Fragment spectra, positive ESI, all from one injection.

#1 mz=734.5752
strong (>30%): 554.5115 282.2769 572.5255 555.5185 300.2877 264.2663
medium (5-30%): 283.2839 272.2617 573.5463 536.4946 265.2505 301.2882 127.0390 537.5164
C40H80NO10+; most likely C40H79NO10 as [M+H]+. No structure assigned. Class: Fatty Acyls. Estimated probability 0.96. It comes off at 9.8 min.
Peaks: 573.5463 C35H73O5+; 572.5255 C34H70NO5+; 554.5115 C34H68NO4+; 536.4946 C38H64O+•; 300.2877 C18H38NO2+; 282.2769 C18H36NO+; 265.2505 C18H33O+; 127.0390 C6H7O3+

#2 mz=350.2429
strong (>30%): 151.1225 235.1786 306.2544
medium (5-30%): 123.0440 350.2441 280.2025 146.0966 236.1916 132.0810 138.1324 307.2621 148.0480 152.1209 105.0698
Ion C19H32N3O3+; neutral C19H31N3O3, RDBE 6; structure open. It comes off at 3.3 min.
Peaks: 350.2441 C19H32N3O3+ precursor; 306.2544 C18H32N3O+; 280.2025 C15H26N3O2+; 235.1786 C14H23N2O+; 151.1225 C9H15N2+; 146.0966 C10H12N+; 132.0810 C9H10N+; 123.0440 C7H7O2+; 105.0698 C8H9+

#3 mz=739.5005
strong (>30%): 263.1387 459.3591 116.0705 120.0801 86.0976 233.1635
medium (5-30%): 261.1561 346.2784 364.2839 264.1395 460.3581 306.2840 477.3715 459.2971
C42H67N4O7+; most likely C42H66N4O7 as [M+H]+. No structure assigned. Estimated probability 0.97. It comes off at 8.0 min.
Peaks: 477.3715 C33H49O2+; 460.3581 C32H46NO+; 364.2839 C22H38NO3+; 263.1387 C14H19N2O3+; 261.1561 C10H21N4O4+; 233.1635 C14H21N2O+; 120.0801 C8H10N+; 116.0705 C5H10NO2+

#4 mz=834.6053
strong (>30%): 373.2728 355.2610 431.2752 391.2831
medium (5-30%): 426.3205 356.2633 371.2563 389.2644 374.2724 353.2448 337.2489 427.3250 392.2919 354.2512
Composition C48H84NO10+; not identified further. Class: Steroids and steroid derivatives. Estimated probability 0.97. It comes off at 5.2 min.
Peaks: 431.2752 C33H35+; 426.3205 C24H44NO5+; 391.2831 C24H39O4+; 373.2728 C24H37O3+; 371.2563 C24H35O3+; 355.2610 C24H35O2+; 353.2448 C24H33O2+

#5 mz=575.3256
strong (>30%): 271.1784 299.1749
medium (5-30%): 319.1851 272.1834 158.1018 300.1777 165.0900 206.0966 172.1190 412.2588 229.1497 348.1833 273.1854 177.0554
No annotation. It comes off at 5.9 min.

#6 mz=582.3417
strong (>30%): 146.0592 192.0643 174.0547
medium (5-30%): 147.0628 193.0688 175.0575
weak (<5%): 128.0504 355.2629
C34H48NO7+; most likely C34H47NO7 as [M+H]+. No structure assigned. Class: Steroids and steroid derivatives. Estimated probability 0.93. It comes off at 5.9 min.
Peaks: 192.0643 C10H10NO3+; 174.0547 C10H8NO2+; 146.0592 C9H8NO+
Chance of each structure for C34H47NO7 [M+H]+: CC(CCC(=O)O)C1CCC2C3C(O)CC4CC(OC(=O)CC5C(=O)Nc6ccccc65)CCC4(C)C3CC(O)C12C (in silico) (17%); other (83%)

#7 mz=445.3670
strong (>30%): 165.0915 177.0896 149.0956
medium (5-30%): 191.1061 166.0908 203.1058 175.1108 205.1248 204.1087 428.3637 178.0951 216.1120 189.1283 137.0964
Composition C29H49O3+; not identified further. Class: Prenol lipids. Estimated probability 1.00. It comes off at 9.2 min.
Peaks: 203.1058 C13H15O2+; 191.1061 C12H15O2+; 189.1283 C13H17O+; 177.0896 C11H13O2+; 175.1108 C12H15O+; 165.0915 C10H13O2+; 149.0956 C10H13O+; 137.0964 C9H13O+

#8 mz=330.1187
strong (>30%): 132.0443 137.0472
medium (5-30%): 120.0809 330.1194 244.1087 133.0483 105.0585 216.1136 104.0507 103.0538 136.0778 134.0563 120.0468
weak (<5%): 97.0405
Composition C15H16N5O4+; not identified further. Estimated probability 0.91. It comes off at 3.0 min.
Peaks: 330.1194 C15H16N5O4+ precursor; 244.1087 C13H14N3O2+; 216.1136 C12H14N3O+; 137.0472 C7H7NO2+•; 134.0563 C3H8N3O3+; 132.0443 C8H6NO+; 120.0809 C8H10N+; 103.0538 C8H7+; 97.0405 C4H5N2O+

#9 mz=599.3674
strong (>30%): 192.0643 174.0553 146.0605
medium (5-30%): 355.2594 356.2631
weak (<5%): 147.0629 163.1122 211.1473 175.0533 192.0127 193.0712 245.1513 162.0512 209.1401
C34H51N2O7+; most likely C34H47NO7 as [M+NH4]+. No structure assigned. Estimated probability 0.94. It comes off at 6.3 min.
Peaks: 355.2594 C19H35N2O4+; 211.1473 C16H19+; 193.0712 C7H13O6+; 192.0643 C10H10NO3+; 192.0127 C5H6NO7+; 174.0553 C10H8NO2+; 163.1122 C11H15O+; 146.0605 C9H8NO+
Chance of each structure for C34H47NO7 [M+NH4]+: CC(CCC(=O)O)C1CCC2C3C(O)CC4CC(OC(=O)CC5C(=O)Nc6ccccc65)CCC4(C)C3CC(O)C12C (in silico) (15%); other (85%)

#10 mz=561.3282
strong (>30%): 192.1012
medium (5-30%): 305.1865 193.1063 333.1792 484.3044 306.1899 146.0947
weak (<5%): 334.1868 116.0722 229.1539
C29H45N4O7+; most likely C29H44N4O7 as [M+H]+. No structure assigned. Estimated probability 0.91. It comes off at 4.2 min.
Peaks: 333.1792 C18H25N2O4+; 305.1865 C17H25N2O3+; 192.1012 C11H14NO2+

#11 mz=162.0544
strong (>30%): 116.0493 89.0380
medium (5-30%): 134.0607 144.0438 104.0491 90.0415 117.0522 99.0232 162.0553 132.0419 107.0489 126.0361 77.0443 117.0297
Composition C9H8NO2+; not identified further. Class: Quinolines and derivatives. Estimated probability 1.00. It comes off at 2.8 min.
Peaks: 162.0553 C9H8NO2+ precursor; 144.0438 C9H6NO+; 134.0607 C8H8NO+; 116.0493 C8H6N+; 107.0489 C7H7O+; 104.0491 C7H6N+; 89.0380 C7H5+

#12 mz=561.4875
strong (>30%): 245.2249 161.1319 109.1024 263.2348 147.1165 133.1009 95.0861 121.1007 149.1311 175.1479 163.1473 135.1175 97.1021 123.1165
Composition C36H65O4+; not identified further. Class: Fatty Acyls. Estimated probability 1.00. It comes off at 8.3 min.
Peaks: 245.2249 C18H29+; 175.1479 C13H19+; 163.1473 C12H19+; 161.1319 C12H17+; 147.1165 C11H15+; 135.1175 C10H15+; 133.1009 C10H13+; 123.1165 C9H15+; 121.1007 C9H13+; 95.0861 C7H11+

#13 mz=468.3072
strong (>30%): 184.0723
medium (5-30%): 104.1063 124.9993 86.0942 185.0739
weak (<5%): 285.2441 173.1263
[M+H]+ of LPC 14:0, C22H46NO7P (rule-based lipid annotation). It comes off at 6.1 min.
Peaks: 184.0723 C5H15NO4P+; 124.9993 C2H6O4P+; 104.1063 C5H14NO+

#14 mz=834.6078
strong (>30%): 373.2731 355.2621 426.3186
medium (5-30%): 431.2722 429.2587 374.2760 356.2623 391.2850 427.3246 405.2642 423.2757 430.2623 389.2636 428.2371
Composition C48H84NO10+; not identified further. Class: Steroids and steroid derivatives. Estimated probability 0.97. It comes off at 5.4 min.
Peaks: 431.2722 C33H35+; 429.2587 C33H33+; 428.2371 C32H30N+; 426.3186 C24H44NO5+; 405.2642 C24H37O5+; 391.2850 C24H39O4+; 373.2731 C24H37O3+; 355.2621 C24H35O2+

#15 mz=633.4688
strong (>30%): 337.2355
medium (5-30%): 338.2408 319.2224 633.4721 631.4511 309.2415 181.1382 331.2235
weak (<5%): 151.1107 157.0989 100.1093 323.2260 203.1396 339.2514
Composition C36H66NaO7+; not identified further. Estimated probability 0.90. It comes off at 8.0 min.
Peaks: 633.4721 C36H66NaO7+ precursor; 331.2235 C19H32NaO3+; 319.2224 C18H32NaO3+; 151.1107 C10H15O+

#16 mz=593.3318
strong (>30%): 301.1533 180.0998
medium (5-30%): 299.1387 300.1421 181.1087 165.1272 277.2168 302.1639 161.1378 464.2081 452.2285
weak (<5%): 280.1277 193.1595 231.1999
C33H45N4O6+; most likely C33H44N4O6 as [M+H]+. No structure assigned. Estimated probability 0.92. It comes off at 7.0 min.
Peaks: 464.2081 C27H30NO6+; 302.1639 C20H20N3+; 301.1533 C17H21N2O3+; 299.1387 C17H19N2O3+; 280.1277 C13H18N3O4+; 277.2168 C18H29O2+; 193.1595 C13H21O+; 181.1087 C8H13N4O+; 165.1272 C11H17O+
Chance of each structure for C33H44N4O6 [M+H]+: CCC1=C(C)C(Cc2[nH]c(Cc3[nH]c(CC4NC(=O)C(C)C4CC)c(C)c3CCC(=O)O)c(CCC(=O)O)c2C)=NC1=O (30%); CCC1=C(C)C(Cc2[nH]c(Cc3[nH]c(CC4NC(=O)C(CC)=C4C)c(C)c3CCC(=O)O)c(CCC(=O)O)c2C)NC1=O (6%); other (64%)

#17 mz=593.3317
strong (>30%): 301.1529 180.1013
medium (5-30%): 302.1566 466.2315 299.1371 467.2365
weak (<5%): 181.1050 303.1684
C33H45N4O6+; most likely C33H44N4O6 as [M+H]+. No structure assigned. Class: Tetrapyrroles and derivatives. Estimated probability 0.97. It comes off at 7.1 min.
Peaks: 466.2315 C26H32N3O5+; 301.1529 C17H21N2O3+; 299.1371 C17H19N2O3+; 180.1013 C10H14NO2+
Chance of each structure for C33H44N4O6 [M+H]+: Urobilinogen, CCC1=C(C)C(Cc2[nH]c(Cc3[nH]c(CC4NC(=O)C(C)=C4CC)c(C)c3CCC(=O)O)c(CCC(=O)O)c2C)NC1=O (45%); other (55%)

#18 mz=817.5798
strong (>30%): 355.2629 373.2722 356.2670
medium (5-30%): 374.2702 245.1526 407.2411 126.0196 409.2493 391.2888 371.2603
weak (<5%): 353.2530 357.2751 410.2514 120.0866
Composition C48H81O10+; not identified further. Class: Steroids and steroid derivatives. Estimated probability 1.00. It comes off at 5.4 min.
Peaks: 407.2411 C23H35O6+; 373.2722 C24H37O3+; 355.2629 C24H35O2+; 353.2530 C17H37O7+; 245.1526 C16H21O2+
Chance of each structure for C24H40O5 [2M+H]+: cholic acid, CC(CCC(=O)O)C1CCC2C3C(O)CC4CC(O)CCC4(C)C3CC(O)C12C (30%); other (70%)

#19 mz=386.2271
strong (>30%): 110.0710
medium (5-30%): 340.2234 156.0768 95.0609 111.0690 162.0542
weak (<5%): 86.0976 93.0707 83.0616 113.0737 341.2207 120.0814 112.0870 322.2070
Ion formula probably C18H32N3O6+. Class: Carboxylic acids and derivatives. Estimated probability 0.89. It comes off at 2.9 min.
Peaks: 340.2234 C17H30N3O4+; 162.0542 C9H8NO2+; 156.0768 C6H10N3O2+; 110.0710 C5H8N3+; 95.0609 C5H7N2+; 93.0707 C7H9+

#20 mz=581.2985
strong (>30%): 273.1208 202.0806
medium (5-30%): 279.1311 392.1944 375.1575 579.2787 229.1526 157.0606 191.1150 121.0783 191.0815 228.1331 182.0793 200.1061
No annotation. It comes off at 3.2 min.

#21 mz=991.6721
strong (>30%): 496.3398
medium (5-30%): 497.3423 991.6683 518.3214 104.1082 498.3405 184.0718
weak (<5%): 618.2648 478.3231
Composition C48H101N2O14P2+; not identified further. Class: Glycerophospholipids. Estimated probability 0.97. It comes off at 6.7 min.
Peaks: 991.6683 C48H101N2O14P2+ precursor; 518.3214 C26H49NO7P+

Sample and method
Organism or sample type: Mus musculus
Acquired on: maXis
Study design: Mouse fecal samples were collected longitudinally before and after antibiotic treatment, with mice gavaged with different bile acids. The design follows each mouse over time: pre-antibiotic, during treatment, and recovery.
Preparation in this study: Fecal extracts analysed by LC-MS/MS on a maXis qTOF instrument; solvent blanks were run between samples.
Time: before antibiotics
Material: feces
Treatment: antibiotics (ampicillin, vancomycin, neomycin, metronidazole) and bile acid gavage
Method: maXis qTOF, LC-MS/MS
Dataset: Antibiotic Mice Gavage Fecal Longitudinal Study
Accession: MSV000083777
